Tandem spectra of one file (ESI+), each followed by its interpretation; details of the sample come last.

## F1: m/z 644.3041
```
399.166 ... 79
285.143 ... 31
284.139 ... 198 [C16H18N3O2+]
257.149 ... 39
256.144 ... 273 [C15H18N3O+]
244.093 ... 70 [C9H14N3O5+]
229.118 ... 60 [C10H17N2O4+]
228.135 ... 64 [C10H18N3O3+]
183.113 ... 39
170.060 ... 40
159.092 ... 239 [C10H11N2+]
133.061 ... 70 [C4H9N2O3+]
130.065 ... 58 [C9H8N+]
129.103 ... 37
125.071 ... 522 [C6H9N2O+]
101.071 ... 69 [C4H9N2O+]
97.076 ... 45 [C5H9N2+]
86.096 ... 111 [C5H12N+]
84.044 ... 68 [C4H6NO+]
72.081 ... 59 [C4H10N+]
71.069 ... 38
70.065 ... 999 [C4H8N+]
```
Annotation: C30H42N7O9+; most likely C30H41N7O9 as [M+H]+. No structure assigned. Confidence 0.91. RT = 159 s.
Ranked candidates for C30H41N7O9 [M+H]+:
  CC(C)C(NC(=O)C(CCC(N)=O)NC(=O)C(CC(=O)O)NC(=O)C(Cc1c[nH]c2ccccc12)NC(=O)C1CCCN1)C(=O)O (in silico): 0.19
  not listed: 0.81

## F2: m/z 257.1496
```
257.150 ... 288 [C12H21N2O4+ precursor]
239.139 ... 107 [C12H19N2O3+]
230.158 ... 178
229.155 ... 999 [C11H21N2O3+]
211.145 ... 150 [C11H19N2O2+]
165.139 ... 88 [C10H17N2+]
154.123 ... 123 [C9H16NO+]
130.050 ... 161 [C5H8NO3+]
129.103 ... 143 [C6H13N2O+]
127.087 ... 82 [C6H11N2O+]
110.097 ... 613 [C7H12N+]
105.070 ... 166 [C8H9+]
104.107 ... 84 [C5H14NO+]
100.112 ... 160 [C6H14N+]
100.076 ... 784 [C5H10NO+]
86.096 ... 726 [C5H12N+]
84.081 ... 177 [C5H10N+]
84.045 ... 92 [C4H6NO+]
82.065 ... 177 [C5H8N+]
72.081 ... 263 [C4H10N+]
70.065 ... 243 [C4H8N+]
68.050 ... 134 [C4H6N+]
```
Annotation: Ion formula C12H21N2O4+; adduct and structure open. Confidence 0.93. RT = 68 s

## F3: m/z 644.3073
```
644.309 ... 53 [C27H46N7O9S+ precursor]
331.116 ... 88
330.112 ... 497
310.129 ... 88
266.113 ... 201 [C12H16N3O4+]
245.169 ... 128
244.166 ... 948 [C11H22N3O3+]
226.155 ... 311 [C11H20N3O2+]
183.077 ... 84 [C8H11N2O3+]
169.098 ... 69 [C8H13N2O2+]
147.113 ... 393 [C6H15N2O2+]
141.103 ... 95 [C7H13N2O+]
130.087 ... 222 [C6H12NO2+]
129.103 ... 898 [C6H13N2O+]
116.071 ... 75 [C5H10NO2+]
110.072 ... 62 [C5H8N3+]
104.053 ... 62 [C4H10NS+]
101.108 ... 113 [C5H13N2+]
97.029 ... 62 [C5H5O2+]
84.081 ... 553 [C5H10N+]
70.065 ... 999 [C4H8N+]
56.050 ... 726 [C3H6N+]
```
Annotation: C27H46N7O9S+; most likely C27H45N7O9S as [M+H]+. No structure assigned. Confidence 0.91. RT = 30 s

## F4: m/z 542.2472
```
446.916 ... 76
302.171 ... 202 [C13H24N3O5+]
267.020 ... 66 [C5H7N4O9+]
242.206 ... 77
213.089 ... 67
205.903 ... 65
197.129 ... 322 [C10H17N2O2+]
170.137 ... 142
169.134 ... 694 [C9H17N2O+]
147.077 ... 72 [C5H11N2O3+]
116.071 ... 62 [C5H10NO2+]
91.950 ... 64
91.888 ... 63
86.097 ... 64 [C5H12N+]
84.044 ... 111 [C4H6NO+]
78.881 ... 61
72.081 ... 76 [C4H10N+]
70.065 ... 999 [C4H8N+]
```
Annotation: C23H36N5O10+; most likely C23H35N5O10 as [M+H]+. No structure assigned. Confidence 0.90. RT = 93 s.
Ranked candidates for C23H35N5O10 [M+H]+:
  CC(C)C(NC(=O)C1CCCN1C(=O)C(CCC(=O)O)NC(=O)C1CCC(=O)N1)C(=O)NC(CO)C(=O)O (in silico): 0.19
  not listed: 0.81

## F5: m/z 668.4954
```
310.282 ... 33
309.279 ... 55 [C20H37O2+]
282.251 ... 190
281.247 ... 999 [C18H33O2+]
133.086 ... 126 [C6H13O3+]
95.085 ... 33
93.070 ... 21
91.888 ... 22
89.060 ... 286 [C4H9O2+]
87.044 ... 36
83.086 ... 26
81.070 ... 57 [C6H9+]
69.070 ... 40 [C5H9+]
```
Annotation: C34H70NO11+; most likely C34H66O11 as [M+NH4]+. No structure assigned. Confidence 0.92. RT = 384 s

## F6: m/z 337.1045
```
337.105 ... 999 [C18H18NaO5+ precursor]
321.263 ... 53
244.168 ... 24
241.767 ... 23
197.005 ... 24
195.123 ... 64
133.086 ... 75
89.060 ... 245
85.101 ... 53 [C6H13+]
82.945 ... 46
80.948 ... 63
71.086 ... 83 [C5H11+]
57.070 ... 35 [C4H9+]
54.953 ... 21
```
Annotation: C18H18O5, seen as [M+Na]+; assigned to Diethylene glycol dibenzoate, O=C(OCCOCCOC(=O)c1ccccc1)c1ccccc1. Another ion of the same compound would help confirm this. Confidence 0.91. RT = 302 s

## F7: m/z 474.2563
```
343.161 ... 92 [C14H23N4O6+]
326.135 ... 70 [C14H20N3O6+]
261.145 ... 53 [C11H21N2O5+]
244.093 ... 106 [C9H14N3O5+]
243.134 ... 342 [C11H19N2O4+]
229.118 ... 36
226.082 ... 76 [C9H12N3O4+]
216.098 ... 63 [C8H14N3O4+]
214.119 ... 289 [C9H16N3O3+]
197.129 ... 137 [C10H17N2O2+]
197.093 ... 152 [C9H13N2O3+]
169.097 ... 118 [C8H13N2O2+]
132.102 ... 121 [C6H14NO2+]
127.087 ... 37
102.055 ... 80 [C4H8NO2+]
87.055 ... 71 [C3H7N2O+]
86.097 ... 182 [C5H12N+]
84.045 ... 60 [C4H6NO+]
73.084 ... 47
72.081 ... 999 [C4H10N+]
70.065 ... 65 [C4H8N+]
55.055 ... 53 [C4H7+]
```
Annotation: C20H36N5O8+; most likely C20H35N5O8 as [M+H]+. No structure assigned. Confidence 0.99. RT = 119 s

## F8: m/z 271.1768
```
271.176 ... 999 [C12H23N4O3+ precursor]
254.151 ... 51 [C12H20N3O3+]
248.901 ... 72
228.171 ... 159 [C11H22N3O2+]
225.171 ... 74 [C11H21N4O+]
225.124 ... 43 [C11H17N2O3+]
213.124 ... 43 [C10H17N2O3+]
192.911 ... 43
186.124 ... 91 [C8H16N3O2+]
175.119 ... 39 [C6H15N4O2+]
174.900 ... 48
158.093 ... 39 [C6H12N3O2+]
129.103 ... 52 [C6H13N2O+]
126.055 ... 109 [C6H8NO2+]
112.087 ... 228 [C5H10N3+]
105.070 ... 498 [C8H9+]
98.060 ... 52 [C5H8NO+]
86.096 ... 446 [C5H12N+]
84.960 ... 79
84.081 ... 62 [C5H10N+]
72.081 ... 84 [C4H10N+]
70.065 ... 482 [C4H8N+]
```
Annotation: C12H23N4O3+; most likely C12H22N4O3 as [M+H]+. No structure assigned. Confidence 0.83. RT = 83 s

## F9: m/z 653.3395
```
361.176 ... 23
305.149 ... 56 [C16H21N2O4+]
298.128 ... 23
280.118 ... 37
277.155 ... 91 [C15H21N2O3+]
244.129 ... 28
235.144 ... 39
230.158 ... 107
229.155 ... 999 [C11H21N2O3+]
198.113 ... 27
178.086 ... 198 [C10H12NO2+]
136.076 ... 187 [C8H10NO+]
89.060 ... 21
86.097 ... 32
72.081 ... 45 [C4H10N+]
71.069 ... 23
70.065 ... 511 [C4H8N+]
```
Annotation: Ion formula C31H49N4O11+; adduct and structure open. Confidence 1.00. RT = 177 s

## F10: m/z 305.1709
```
305.171 ... 178 [C13H25N2O6+ precursor]
259.165 ... 296 [C12H23N2O4+]
253.880 ... 64
245.128 ... 111
245.092 ... 112
241.154 ... 104 [C12H21N2O3+]
217.133 ... 73
214.087 ... 79
197.129 ... 267 [C10H17N2O2+]
146.081 ... 798 [C6H12NO3+]
132.102 ... 99 [C6H14NO2+]
130.087 ... 100 [C6H12NO2+]
129.102 ... 177 [C6H13N2O+]
127.039 ... 74 [C6H7O3+]
116.071 ... 177 [C5H10NO2+]
110.071 ... 63
100.076 ... 999 [C5H10NO+]
90.977 ... 65
86.096 ... 291 [C5H12N+]
84.081 ... 208 [C5H10N+]
72.081 ... 183 [C4H10N+]
70.065 ... 254 [C4H8N+]
```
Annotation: C13H25N2O6+; most likely C13H24N2O6 as [M+H]+. No structure assigned. Confidence 0.94. RT = 76 s.
Ranked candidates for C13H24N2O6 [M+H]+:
  CCC(C)C(NC(=O)C(NC(C)C(=O)O)C(C)O)C(=O)O (in silico): 0.05
  CCC(C)C(NC(=O)C(C)NC(C(=O)O)C(C)O)C(=O)O (in silico): 0.05
  not listed: 0.90

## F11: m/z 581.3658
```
272.161 ... 32
244.129 ... 34
230.114 ... 101 [C9H16N3O4+]
229.155 ... 46 [C11H21N2O3+]
215.139 ... 190 [C10H19N2O3+]
197.129 ... 164 [C10H17N2O2+]
183.150 ... 64 [C10H19N2O+]
169.134 ... 285 [C9H17N2O+]
155.082 ... 53 [C7H11N2O2+]
130.106 ... 54
129.102 ... 508 [C6H13N2O+]
127.087 ... 50 [C6H11N2O+]
120.081 ... 40
115.087 ... 38
110.072 ... 66 [C5H8N3+]
101.107 ... 31
86.096 ... 210 [C5H12N+]
84.081 ... 252 [C5H10N+]
84.044 ... 80 [C4H6NO+]
72.081 ... 221 [C4H10N+]
71.069 ... 64
70.065 ... 999 [C4H8N+]
```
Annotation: Ion formula C28H49N6O7+; adduct and structure open. Class: Polypeptides. Confidence 0.92. RT = 166 s

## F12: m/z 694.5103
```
311.294 ... 79 [C20H39O2+]
309.280 ... 41 [C20H37O2+]
308.266 ... 225
307.263 ... 999 [C20H35O2+]
289.253 ... 36
177.112 ... 49 [C8H17O4+]
137.133 ... 53 [C10H17+]
133.086 ... 292 [C6H13O3+]
123.117 ... 64 [C9H15+]
121.101 ... 51 [C9H13+]
109.101 ... 163 [C8H13+]
107.086 ... 50 [C8H11+]
95.086 ... 337 [C7H11+]
93.070 ... 54 [C7H9+]
89.060 ... 643 [C4H9O2+]
87.044 ... 88 [C4H7O2+]
83.086 ... 67 [C6H11+]
81.070 ... 384 [C6H9+]
79.054 ... 39
69.070 ... 94 [C5H9+]
67.055 ... 205 [C5H7+]
55.055 ... 47 [C4H7+]
```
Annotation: C36H72NO11+; most likely C36H68O11 as [M+NH4]+. No structure assigned. Class: Fatty Acyls. Confidence 0.90. RT = 396 s.
Ranked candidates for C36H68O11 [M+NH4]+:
  CCCCCC=CCC=CCCCCCCCC(=O)OCCOCCOCCOCCOCCOCCOCCOCCOCCO (in silico): 0.22
  not listed: 0.78

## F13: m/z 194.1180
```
194.118 ... 999 [C11H16NO2+ precursor]
172.978 ... 38
170.973 ... 25
149.962 ... 30
149.116 ... 15
149.060 ... 51 [C9H9O2+]
148.112 ... 198 [C10H14N+]
139.059 ... 37
138.055 ... 581 [C7H8NO2+]
135.117 ... 45 [C10H15+]
135.044 ... 61 [C8H7O2+]
131.951 ... 18
130.017 ... 22
113.964 ... 16
113.060 ... 46 [C6H9O2+]
110.060 ... 42 [C6H8NO+]
95.049 ... 22
94.065 ... 74 [C6H8N+]
91.890 ... 39
89.060 ... 59
82.065 ... 163 [C5H8N+]
58.066 ... 29 [C3H8N+]
```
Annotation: Ion formula C11H16NO2+; adduct and structure open. Possibly formed in the source. Confidence 1.00. RT = 198 s

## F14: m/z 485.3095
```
485.308 ... 106 [C22H41N6O6+ precursor]
245.169 ... 95
245.113 ... 114 [C10H17N2O5+]
244.166 ... 821 [C11H22N3O3+]
242.150 ... 109 [C11H20N3O3+]
226.155 ... 257 [C11H20N3O2+]
225.123 ... 89 [C11H17N2O3+]
212.103 ... 114 [C9H14N3O3+]
209.129 ... 84 [C11H17N2O2+]
178.017 ... 96
152.057 ... 450 [C5H6N5O+]
147.113 ... 177 [C6H15N2O2+]
137.046 ... 113 [C5H5N4O+]
132.102 ... 136 [C6H14NO2+]
131.118 ... 182 [C6H15N2O+]
130.087 ... 103 [C6H12NO2+]
129.102 ... 370 [C6H13N2O+]
110.071 ... 89 [C5H8N3+]
101.108 ... 70 [C5H13N2+]
86.097 ... 999 [C5H12N+]
84.081 ... 264 [C5H10N+]
70.065 ... 475 [C4H8N+]
```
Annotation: C22H41N6O6+; most likely C22H40N6O6 as [M+H]+. No structure assigned. Class: Polypeptides. Confidence 0.96. RT = 21 s.
Ranked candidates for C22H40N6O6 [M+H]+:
  CC(C)CC(N)C(=O)NC(CCC(N)=O)C(=O)N1CCCC1C(=O)NC(CCCCN)C(=O)O (in silico): 0.16
  CCC(C)C(N)C(=O)NC(CCC(N)=O)C(=O)N1CCCC1C(=O)NC(CCCCN)C(=O)O (in silico): 0.05
  not listed: 0.79

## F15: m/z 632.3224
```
303.153 ... 51
302.150 ... 314
259.092 ... 24
243.134 ... 71 [C11H19N2O4+]
226.155 ... 23
215.139 ... 49 [C10H19N2O3+]
205.098 ... 47 [C11H13N2O2+]
197.129 ... 25
188.071 ... 37
132.102 ... 30
130.106 ... 57
129.102 ... 999 [C6H13N2O+]
127.087 ... 101 [C6H11N2O+]
110.071 ... 59 [C5H8N3+]
102.055 ... 45 [C4H8NO2+]
86.097 ... 214 [C5H12N+]
84.081 ... 247 [C5H10N+]
84.044 ... 57 [C4H6NO+]
72.081 ... 50 [C4H10N+]
71.069 ... 25
70.065 ... 580 [C4H8N+]
```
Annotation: Ion formula C30H46N7O6S+; adduct and structure open. Confidence 0.99. RT = 150 s

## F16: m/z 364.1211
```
364.121 ... 714 [C12H23NNaO10+ precursor]
251.150 ... 77
244.079 ... 368 [C8H15NNaO6+]
236.998 ... 39
234.123 ... 41
203.053 ... 163 [C6H12NaO6+]
166.061 ... 45
152.057 ... 106
150.058 ... 43
148.061 ... 101 [C5H10NO4+]
144.035 ... 45
143.032 ... 999 [C4H8NaO4+]
130.087 ... 38
130.050 ... 44 [C5H8NO3+]
129.102 ... 41
124.037 ... 95 [C4H7NNaO2+]
118.086 ... 66 [C5H12NO2+]
110.071 ... 72
102.055 ... 32
84.081 ... 63 [C5H10N+]
84.044 ... 51 [C4H6NO+]
70.065 ... 42 [C4H8N+]
```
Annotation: C12H23NNaO10+; most likely C12H23NO10 as [M+Na]+. No structure assigned. Confidence 0.90. RT = 16 s

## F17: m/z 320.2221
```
167.090 ... 54
166.086 ... 784 [C9H12NO2+ from *NC(Cc1ccccc1)C(=O)O]
127.954 ... 23
121.084 ... 102
120.081 ... 999 [C8H10N+ phenylalanine immonium]
107.967 ... 23
95.086 ... 52 [C7H11+]
90.977 ... 25
81.070 ... 33 [C6H9+]
71.086 ... 35 [C5H11+ from *CCCCC]
64.887 ... 23
57.070 ... 34 [C4H9+ from *CCCC]
```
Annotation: [M+H]+, C19H29NO3, CCCCCCCCCC(=O)NC(Cc1ccccc1)C(=O)O, Phe-C10:0 [level 2]. RT = 314 s

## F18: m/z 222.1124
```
222.112 ... 82 [C12H16NO3+ precursor]
200.973 ... 32
195.122 ... 74
194.118 ... 713 [C11H16NO2+]
176.107 ... 36
155.975 ... 33
149.116 ... 34
148.112 ... 340 [C10H14N+]
141.959 ... 34
139.059 ... 89
138.055 ... 999 [C7H8NO2+]
134.097 ... 33
120.081 ... 52 [C8H10N+]
113.964 ... 29
113.060 ... 126 [C6H9O2+]
111.064 ... 38
110.060 ... 495 [C6H8NO+]
95.049 ... 82 [C6H7O+]
94.065 ... 272 [C6H8N+]
83.069 ... 29
82.065 ... 511 [C5H8N+]
67.055 ... 69 [C5H7+]
```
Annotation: C12H16NO3+; most likely C12H15NO3 as [M+H]+. No structure assigned. Confidence 0.79. RT = 198 s.
Ranked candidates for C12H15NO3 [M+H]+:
  CCC(C)C1C(=O)OCc2ccc(C=O)n21: 0.42
  Cc1ccc(C=O)n1C1C(=O)OC(C)C1C (in silico): 0.03
  not listed: 0.55

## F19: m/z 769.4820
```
386.247 ... 52
385.244 ... 267
272.160 ... 130 [C12H22N3O4+]
268.165 ... 22
216.142 ... 114
215.139 ... 999 [C10H19N2O3+]
169.133 ... 43 [C9H17N2O+]
155.082 ... 86 [C7H11N2O2+]
127.087 ... 66 [C6H11N2O+]
86.096 ... 52 [C5H12N+]
70.065 ... 428 [C4H8N+]
```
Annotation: Ion formula C36H65N8O10+; adduct and structure open. Confidence 0.99. RT = 141 s.
Ranked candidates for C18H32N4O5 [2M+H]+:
  CC(C)CC(N)C(=O)NCC(=O)N1CCCC1C(=O)NC(C(=O)O)C(C)C (in silico): 0.11
  CCC(C)C(N)C(=O)NCC(=O)N1CCCC1C(=O)NC(C(=O)O)C(C)C (in silico): 0.09
  not listed: 0.80

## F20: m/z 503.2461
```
372.151 ... 105
244.112 ... 128
243.134 ... 218 [C11H19N2O4+]
243.109 ... 785 [C9H15N4O4+]
226.082 ... 690 [C9H12N3O4+]
209.056 ... 272 [C9H9N2O4+]
184.072 ... 123 [C7H10N3O3+]
132.102 ... 111 [C6H14NO2+]
132.077 ... 999 [C4H10N3O2+]
129.103 ... 93 [C6H13N2O+]
129.066 ... 133 [C5H9N2O2+]
115.050 ... 267 [C4H7N2O2+]
102.055 ... 120 [C4H8NO2+]
101.071 ... 112 [C4H9N2O+]
98.024 ... 123 [C4H4NO2+]
88.039 ... 102 [C3H6NO2+]
87.055 ... 791 [C3H7N2O+]
86.097 ... 439 [C5H12N+]
84.044 ... 338 [C4H6NO+]
72.081 ... 98 [C4H10N+]
70.066 ... 195 [C4H8N+]
70.029 ... 155 [C3H4NO+]
```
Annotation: C20H35N6O9+; most likely C20H34N6O9 as [M+H]+. No structure assigned. Confidence 0.98. RT = 65 s.
Ranked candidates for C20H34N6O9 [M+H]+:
  CC(C)CC(NC(=O)C(CCC(=O)O)NC(=O)C(CCC(N)=O)NC(=O)C(N)CC(N)=O)C(=O)O (in silico): 0.08
  CCC(C)C(NC(=O)C(CCC(=O)O)NC(=O)C(CCC(N)=O)NC(=O)C(N)CC(N)=O)C(=O)O (in silico): 0.03
  not listed: 0.89

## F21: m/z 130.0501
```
130.050 ... 176 [C5H8NO3+ precursor]
86.096 ... 373
85.048 ... 51
84.044 ... 999 [C4H6NO+]
69.070 ... 34
```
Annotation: Ion formula C5H8NO3+; adduct and structure open. Class: Carboxylic acids and derivatives. Possibly formed in the source. Confidence 1.00. RT = 19 s

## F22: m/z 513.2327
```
513.233 ... 106 [C24H34N4NaO7+ precursor]
366.164 ... 73 [C15H25N3NaO6+]
285.121 ... 120 [C14H18N2NaO3+]
269.111 ... 81 [C10H18N2NaO5+]
244.129 ... 44 [C10H18N3O4+]
230.157 ... 50
229.155 ... 746 [C11H21N2O3+]
188.069 ... 67 [C9H11NNaO2+]
183.150 ... 51 [C10H19N2O+]
180.027 ... 57 [C6H7NNaO4+]
159.077 ... 48 [C6H11N2O3+]
138.053 ... 49 [C5H9NNaO2+]
136.076 ... 54 [C8H10NO+]
129.102 ... 180 [C6H13N2O+]
120.081 ... 76 [C8H10N+]
110.071 ... 146 [C5H8N3+]
86.097 ... 419 [C5H12N+]
84.081 ... 154 [C5H10N+]
84.045 ... 71 [C4H6NO+]
72.081 ... 337 [C4H10N+]
70.065 ... 999 [C4H8N+]
56.050 ... 46 [C3H6N+]
```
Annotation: C24H34N4NaO7+; most likely C24H34N4O7 as [M+Na]+. No structure assigned. Another ion of the same compound would help confirm this. Confidence 0.92. RT = 158 s

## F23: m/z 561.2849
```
330.201 ... 31
303.153 ... 81
302.150 ... 575
227.114 ... 66 [C9H15N4O3+]
223.071 ... 142 [C10H11N2O4+]
211.144 ... 55 [C11H19N2O2+]
209.103 ... 37
205.097 ... 92 [C11H13N2O2+]
188.071 ... 72 [C11H10NO2+]
183.150 ... 87 [C10H19N2O+]
167.082 ... 29
157.097 ... 30
129.102 ... 387 [C6H13N2O+]
110.071 ... 374 [C5H8N3+]
104.053 ... 34
86.096 ... 174 [C5H12N+]
84.081 ... 99 [C5H10N+]
84.045 ... 42 [C4H6NO+]
72.081 ... 55 [C4H10N+]
71.069 ... 35
70.065 ... 999 [C4H8N+]
56.050 ... 30
```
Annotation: C27H41N6O5S+; most likely C27H40N6O5S as [M+H]+. No structure assigned. Confidence 0.98. RT = 147 s.
Ranked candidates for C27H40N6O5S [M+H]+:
  CSCCC(N)C(=O)NC(CCCCN)C(=O)N1CCCC1C(=O)NC(Cc1c[nH]c2ccccc12)C(=O)O (in silico): 0.19
  not listed: 0.81

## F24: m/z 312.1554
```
312.155 ... 554 [C14H22N3O5+ precursor]
206.081 ... 77 [C11H12NO3+]
201.124 ... 270 [C9H17N2O3+]
197.129 ... 224 [C10H17N2O2+]
190.815 ... 77
183.113 ... 284 [C9H15N2O2+]
169.133 ... 604 [C9H17N2O+]
156.077 ... 103 [C6H10N3O2+]
152.082 ... 127 [C7H10N3O+]
147.113 ... 95 [C6H15N2O2+]
130.050 ... 115 [C5H8NO3+]
129.102 ... 104 [C6H13N2O+]
116.071 ... 123 [C5H10NO2+]
110.071 ... 224 [C5H8N3+]
102.055 ... 322 [C4H8NO2+]
86.096 ... 543 [C5H12N+]
84.081 ... 398 [C5H10N+]
84.045 ... 227 [C4H6NO+]
74.060 ... 336 [C3H8NO+]
72.081 ... 719 [C4H10N+]
70.065 ... 999 [C4H8N+]
56.050 ... 111 [C3H6N+]
```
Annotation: Ion formula C14H22N3O5+; adduct and structure open. Confidence 0.92. RT = 46 s

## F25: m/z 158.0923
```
158.092 ... 999 [C6H12N3O2+ precursor]
141.066 ... 28 [C6H9N2O2+]
140.034 ... 62
125.003 ... 9
118.086 ... 11
116.071 ... 17 [C5H10NO2+]
115.087 ... 25 [C5H11N2O+]
113.964 ... 21
113.090 ... 19
113.071 ... 25 [C5H9N2O+]
112.087 ... 398 [C5H10N3+]
111.075 ... 34
110.071 ... 13
106.992 ... 12
101.060 ... 10
99.044 ... 12
84.081 ... 21 [C5H10N+]
72.081 ... 66 [C4H10N+]
71.049 ... 14
70.065 ... 140 [C4H8N+]
60.081 ... 8
```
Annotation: Ion formula C6H12N3O2+; adduct and structure open. Class: Carboxylic acids and derivatives. Confidence 1.00. RT = 18 s

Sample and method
Organism or sample type: Lactobacillus plantarum
MS platform: Q Exactive
Preparation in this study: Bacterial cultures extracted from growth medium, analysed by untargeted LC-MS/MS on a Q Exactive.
Strain: G000203855 | Lactiplantibacillus plantarum ATCC BAA 793
Time: 0 h
Treatment: no bile acids (control)
Material: bacterial culture
Data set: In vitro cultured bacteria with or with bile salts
Keywords: Bile acids, Mono-culture
